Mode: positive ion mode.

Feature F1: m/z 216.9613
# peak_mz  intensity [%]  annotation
144.9476  6
145.9411  34
146.0973  4
148.1105  6
170.9548  95  C5H4BrN2+
171.9360  5
171.9566  5
172.9530  49
198.9494  100  C6H4BrN2O+
199.9529  12
200.9481  72
Annotation: Ion C6H6BrN2O2+, likely [M+H]+ of C6H5BrN2O2; structure open. (p = 0.97). Elutes at 208 s.
Chance of each structure for C6H5BrN2O2 [M+H]+: 2-amino-5-bromopyridine-3-carboxylic acid, Nc1ncc(Br)cc1C(=O)O 0.12 | other 0.88

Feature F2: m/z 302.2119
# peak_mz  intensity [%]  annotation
201.1510  6
214.1585  100  C15H20N+
215.1616  15
228.1744  5  C16H22N+
229.1817  85  C16H23N+•
230.1851  11
302.2112  71  precursor
Annotation: Tentative composition C19H28NO2+. (p = 0.64). Elutes at 241 s.

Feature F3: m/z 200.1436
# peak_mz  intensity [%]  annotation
157.0882  11  C11H11N+•
170.0963  100  C12H12N+
171.1030  29
200.1428  14  precursor
Annotation: Ion C14H18N+, likely [M+H]+ of C14H17N; structure open. Likely class: Quinolines and derivatives. (p = 0.98). Elutes at 253 s.

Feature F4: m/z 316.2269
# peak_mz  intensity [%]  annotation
145.1012  3  C11H13+
151.0743  3
159.0796  3  C11H11O+
163.0756  3  C10H11O2+
175.0762  3  C11H11O2+
179.1063  2  C11H15O2+
189.0901  3  C12H13O2+
201.1503  4
203.1054  2
214.1586  55  C15H20N+
215.1630  7
228.1759  2
229.1821  57  C16H23N+•
230.1871  9
256.2052  3  C18H26N+
316.2273  100  precursor
Annotation: The ion is C20H30NO2+. (p = 0.99). Elutes at 268 s.

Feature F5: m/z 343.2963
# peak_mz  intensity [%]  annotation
183.1739  14  C12H23O+
240.2313  100  C15H30NO+
241.2347  16
Annotation: The ion is C19H39N2O3+. Likely class: Carboxylic acids and derivatives. (p = 1.00). Elutes at 444 s.

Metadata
Source given for the study: environmental samples
Method: laboratory 10
Extract: PPL solid-phase extraction
Material: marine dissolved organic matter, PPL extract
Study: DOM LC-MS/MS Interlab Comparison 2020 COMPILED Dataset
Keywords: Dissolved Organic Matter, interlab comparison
